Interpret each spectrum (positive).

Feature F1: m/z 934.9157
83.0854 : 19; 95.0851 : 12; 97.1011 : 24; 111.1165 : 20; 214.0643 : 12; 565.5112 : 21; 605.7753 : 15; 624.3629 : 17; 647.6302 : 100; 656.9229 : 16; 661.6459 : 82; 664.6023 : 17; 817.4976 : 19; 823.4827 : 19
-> Ion C60H120NO5+, likely [M+NH4]+ of C60H116O5; structure open. Likely class: Glycerolipids. (p = 1.00).
Peak formulas, by exact mass: 661.6459 C44H85O3+; 647.6302 C43H83O3+; 111.1165 C8H15+; 97.1011 C7H13+; 95.0851 C7H11+; 83.0854 C6H11+

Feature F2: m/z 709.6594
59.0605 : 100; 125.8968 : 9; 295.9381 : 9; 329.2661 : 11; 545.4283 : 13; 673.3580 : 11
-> Composition C47H85N2O2+; not identified further. Another ion of the same compound would help confirm this. (p = 0.92).
Peak formulas, by exact mass: 59.0605 C2H7N2+

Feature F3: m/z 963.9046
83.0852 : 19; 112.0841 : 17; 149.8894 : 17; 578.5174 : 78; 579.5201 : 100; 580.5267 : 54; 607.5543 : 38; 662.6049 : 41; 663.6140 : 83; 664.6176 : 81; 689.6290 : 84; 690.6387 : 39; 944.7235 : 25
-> Composition C60H119N2O6+; not identified further. Another ion of the same compound would help confirm this. (p = 0.91).
Peak formulas, by exact mass: 690.6387 C44H84NO4+; 689.6290 C44H83NO4+•; 662.6049 C42H80NO4+; 580.5267 C36H70NO4+; 83.0852 C6H11+

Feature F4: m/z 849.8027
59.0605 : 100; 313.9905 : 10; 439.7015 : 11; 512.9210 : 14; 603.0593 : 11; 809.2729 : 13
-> Composition C53H105N2O5+; not identified further. Another ion of the same compound would help confirm this. (p = 0.91).
Peak formulas, by exact mass: 59.0605 C2H7N2+

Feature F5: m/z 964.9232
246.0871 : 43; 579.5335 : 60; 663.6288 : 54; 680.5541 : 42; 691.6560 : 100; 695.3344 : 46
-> [M+NH4]+ of TG 58:0, C61H118O6 (rule-based lipid annotation).
Peak formulas, by exact mass: 691.6560 C45H87O4+; 663.6288 C43H83O4+; 579.5335 C37H71O4+

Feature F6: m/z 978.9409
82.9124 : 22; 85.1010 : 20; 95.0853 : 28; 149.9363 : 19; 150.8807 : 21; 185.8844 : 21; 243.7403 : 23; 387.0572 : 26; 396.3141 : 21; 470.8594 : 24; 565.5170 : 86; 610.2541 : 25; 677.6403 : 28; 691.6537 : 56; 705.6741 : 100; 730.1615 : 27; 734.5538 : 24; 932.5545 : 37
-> triacylglycerol; TG 59:0; C62H120O6; [M+NH4]+.
Peak formulas, by exact mass: 705.6741 C46H89O4+; 677.6403 C44H85O4+; 565.5170 C36H69O4+; 95.0853 C7H11+; 85.1010 C6H13+

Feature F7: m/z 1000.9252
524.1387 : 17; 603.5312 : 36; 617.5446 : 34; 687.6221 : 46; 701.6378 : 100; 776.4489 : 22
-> [M+NH4]+ of TG 61:3, C64H118O6 (rule-based lipid annotation).
Peak formulas, by exact mass: 603.5312 C39H71O4+

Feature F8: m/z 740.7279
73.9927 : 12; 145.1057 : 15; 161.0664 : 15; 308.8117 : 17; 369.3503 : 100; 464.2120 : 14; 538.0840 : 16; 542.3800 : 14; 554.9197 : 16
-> CE 23:0, C50H90O2, [M+NH4]+; cholesteryl ester by its class-specific fragments.
Peak formulas, by exact mass: 369.3503 C27H45+

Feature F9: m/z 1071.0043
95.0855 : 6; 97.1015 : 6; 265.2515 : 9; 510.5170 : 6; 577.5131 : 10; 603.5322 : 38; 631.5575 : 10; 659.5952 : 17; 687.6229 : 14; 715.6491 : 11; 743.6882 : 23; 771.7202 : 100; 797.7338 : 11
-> Best ion formula, uncertain: C69H132NO6+.
Peak formulas, by exact mass: 797.7338 C53H97O4+; 771.7202 C51H95O4+; 743.6882 C49H91O4+; 659.5952 C43H79O4+; 603.5322 C39H71O4+; 265.2515 C18H33O+; 97.1015 C7H13+; 95.0855 C7H11+

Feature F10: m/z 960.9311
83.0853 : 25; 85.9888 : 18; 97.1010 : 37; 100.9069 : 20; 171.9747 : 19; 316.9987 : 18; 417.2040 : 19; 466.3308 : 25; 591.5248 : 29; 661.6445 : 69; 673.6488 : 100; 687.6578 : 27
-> Ion C62H122NO5+, likely [M+NH4]+ of C62H118O5; structure open. Likely class: Glycerolipids. (p = 1.00).
Peak formulas, by exact mass: 673.6488 C45H85O3+; 661.6445 C44H85O3+; 97.1010 C7H13+; 83.0853 C6H11+

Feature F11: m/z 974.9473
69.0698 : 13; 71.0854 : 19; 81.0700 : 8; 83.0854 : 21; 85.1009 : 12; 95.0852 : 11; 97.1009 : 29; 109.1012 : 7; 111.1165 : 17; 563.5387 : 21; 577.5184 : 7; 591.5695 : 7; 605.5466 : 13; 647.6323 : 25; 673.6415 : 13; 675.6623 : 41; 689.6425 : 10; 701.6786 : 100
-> Best ion formula, uncertain: C63H124NO5+.
Peak formulas, by exact mass: 701.6786 C47H89O3+; 689.6425 C45H85O4+; 675.6623 C45H87O3+; 647.6323 C43H83O3+; 605.5466 C39H73O4+; 591.5695 C39H75O3+; 577.5184 C37H69O4+; 563.5387 C37H71O3+; 111.1165 C8H15+; 109.1012 C8H13+; 97.1009 C7H13+; 95.0852 C7H11+; 85.1009 C6H13+; 83.0854 C6H11+; 81.0700 C6H9+; 71.0854 C5H11+; 69.0698 C5H9+

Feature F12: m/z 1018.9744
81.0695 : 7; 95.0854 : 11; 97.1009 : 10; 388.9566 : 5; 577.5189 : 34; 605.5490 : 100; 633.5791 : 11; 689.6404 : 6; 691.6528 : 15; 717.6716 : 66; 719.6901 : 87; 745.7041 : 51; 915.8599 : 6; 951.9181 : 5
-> Level 3: TG 62:1 | C65H124O6 | [M+NH4]+.
Peak formulas, by exact mass: 745.7041 C49H93O4+; 719.6901 C47H91O4+; 717.6716 C47H89O4+; 689.6404 C45H85O4+; 633.5791 C41H77O4+; 605.5490 C39H73O4+; 577.5189 C37H69O4+; 97.1009 C7H13+; 95.0854 C7H11+; 81.0695 C6H9+

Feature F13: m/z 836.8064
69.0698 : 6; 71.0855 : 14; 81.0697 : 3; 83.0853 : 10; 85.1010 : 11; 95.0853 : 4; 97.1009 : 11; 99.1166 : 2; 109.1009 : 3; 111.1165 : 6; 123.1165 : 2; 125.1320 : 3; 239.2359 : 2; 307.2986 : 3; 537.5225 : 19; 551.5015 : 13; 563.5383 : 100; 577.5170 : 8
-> Ion C53H106NO5+, likely [M+NH4]+ of C53H102O5; structure open. Likely class: Glycerolipids. (p = 0.98).
Peak formulas, by exact mass: 563.5383 C37H71O3+; 551.5015 C35H67O4+; 537.5225 C35H69O3+; 111.1165 C8H15+; 97.1009 C7H13+; 95.0853 C7H11+; 85.1010 C6H13+; 83.0853 C6H11+; 71.0855 C5H11+; 69.0698 C5H9+

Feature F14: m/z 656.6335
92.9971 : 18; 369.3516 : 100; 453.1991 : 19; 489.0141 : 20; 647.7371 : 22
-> CE 17:0, C44H78O2, [M+NH4]+; cholesteryl ester by its class-specific fragments. The spectrum gives chain length, not branching or attachment site.
Peak formulas, by exact mass: 369.3516 C27H45+

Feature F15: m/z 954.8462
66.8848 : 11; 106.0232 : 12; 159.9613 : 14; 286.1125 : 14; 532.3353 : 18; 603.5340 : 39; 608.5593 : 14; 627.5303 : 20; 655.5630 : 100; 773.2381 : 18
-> [M+NH4]+ of TG 58:5, C61H108O6 (rule-based lipid annotation).
Peak formulas, by exact mass: 655.5630 C43H75O4+; 627.5303 C41H71O4+; 608.5593 C38H74NO4+; 603.5340 C39H71O4+

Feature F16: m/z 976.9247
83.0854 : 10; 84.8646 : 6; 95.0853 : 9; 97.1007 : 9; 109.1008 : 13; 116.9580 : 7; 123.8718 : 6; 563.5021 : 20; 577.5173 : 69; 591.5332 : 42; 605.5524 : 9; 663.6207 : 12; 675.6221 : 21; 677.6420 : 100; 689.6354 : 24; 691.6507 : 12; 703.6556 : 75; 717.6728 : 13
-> triacylglycerol; TG 59:1; C62H118O6; [M+NH4]+.
Peak formulas, by exact mass: 717.6728 C47H89O4+; 703.6556 C46H87O4+; 677.6420 C44H85O4+; 591.5332 C38H71O4+; 577.5173 C37H69O4+; 563.5021 C36H67O4+; 109.1008 C8H13+; 97.1007 C7H13+; 95.0853 C7H11+; 83.0854 C6H11+

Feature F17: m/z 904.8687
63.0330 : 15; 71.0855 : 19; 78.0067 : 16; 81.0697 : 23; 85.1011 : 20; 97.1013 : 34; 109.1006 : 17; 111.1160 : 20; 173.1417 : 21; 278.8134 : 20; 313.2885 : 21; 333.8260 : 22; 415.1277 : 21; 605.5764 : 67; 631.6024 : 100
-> Best ion formula, uncertain: C58H114NO5+.
Peak formulas, by exact mass: 631.6024 C42H79O3+; 313.2885 C23H37+; 111.1160 C8H15+; 109.1006 C8H13+; 97.1013 C7H13+; 85.1011 C6H13+; 81.0697 C6H9+; 71.0855 C5H11+

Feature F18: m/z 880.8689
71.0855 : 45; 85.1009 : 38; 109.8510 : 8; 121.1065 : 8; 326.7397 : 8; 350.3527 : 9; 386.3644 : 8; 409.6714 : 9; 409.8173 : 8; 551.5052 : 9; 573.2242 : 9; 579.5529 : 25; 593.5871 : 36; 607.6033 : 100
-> Ion C56H114NO5+, likely [M+NH4]+ of C56H110O5; structure open. Likely class: Glycerolipids. (p = 0.95).
Peak formulas, by exact mass: 607.6033 C40H79O3+; 593.5871 C39H77O3+; 85.1009 C6H13+; 71.0855 C5H11+

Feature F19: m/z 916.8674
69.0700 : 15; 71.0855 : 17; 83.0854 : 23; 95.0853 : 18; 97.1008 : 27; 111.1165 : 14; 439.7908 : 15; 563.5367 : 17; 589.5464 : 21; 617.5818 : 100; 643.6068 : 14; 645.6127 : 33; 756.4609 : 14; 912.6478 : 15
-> Ion C59H114NO5+, likely [M+NH4]+ of C59H110O5; structure open. Likely class: Glycerolipids. (p = 1.00).
Peak formulas, by exact mass: 617.5818 C41H77O3+; 563.5367 C37H71O3+; 111.1165 C8H15+; 97.1008 C7H13+; 95.0853 C7H11+; 83.0854 C6H11+; 71.0855 C5H11+; 69.0700 C5H9+

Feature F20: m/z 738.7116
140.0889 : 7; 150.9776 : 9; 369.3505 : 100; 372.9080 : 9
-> Composition C50H92NO2+; not identified further. (p = 0.92).
Peak formulas, by exact mass: 369.3505 C27H45+
Structure candidates for C50H88O2 [M+NH4]+, most likely first: 0.18 CCCCCCCCCCCCCCCCCCCCCC(=O)OC1CCC2(C)C(=CCC3C2CCC2(C)C(C(C)C=CC(C)C(C)C)CCC32)C1; 0.06 CCCCCCCCCCCC=CCCCCCCCC(=O)OC1CCC2(C)C(=CCC3C2CCC2(C)C(C(C)CCC(CC)C(C)C)CCC32)C1; 0.04 CCCCCCCCCCCCCCCCCCCCC(=O)OC1CCC2(C)C(=CCC3C2CCC2(C)C(C(C)C=CC(CC)C(C)C)CCC32)C1; 0.72 none of these

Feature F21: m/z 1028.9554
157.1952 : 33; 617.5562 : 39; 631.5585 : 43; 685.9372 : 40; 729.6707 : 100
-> Composition C66H126NO6+; not identified further. Likely class: Glycerolipids. (p = 0.90).
Peak formulas, by exact mass: 729.6707 C48H89O4+; 157.1952 C11H25+

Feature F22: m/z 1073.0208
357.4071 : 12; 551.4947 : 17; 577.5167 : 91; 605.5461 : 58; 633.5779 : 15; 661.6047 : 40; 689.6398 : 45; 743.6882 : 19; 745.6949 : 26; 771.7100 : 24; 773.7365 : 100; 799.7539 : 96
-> Composition C69H134NO6+; not identified further. Likely class: Glycerolipids. (p = 0.99).
Peak formulas, by exact mass: 799.7539 C53H99O4+; 773.7365 C51H97O4+; 771.7100 C50H93NO4+•; 745.6949 C48H91NO4+•; 743.6882 C49H91O4+; 689.6398 C45H85O4+; 633.5779 C41H77O4+; 605.5461 C39H73O4+

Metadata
Organism or sample type: Homo sapiens
Acquired on: Thermo Q Exactive Orbitrap
Sample metadata: extract: butanol-methanol 1:1; genotype: THEM6 overexpression; strain: CWR22res; material: prostate cancer cells; condition: CWR22res_T6_OE; chromatography: Reversed phase; Acquity CSH C18 (100 x 2.1mm, 1.7um)
Dataset: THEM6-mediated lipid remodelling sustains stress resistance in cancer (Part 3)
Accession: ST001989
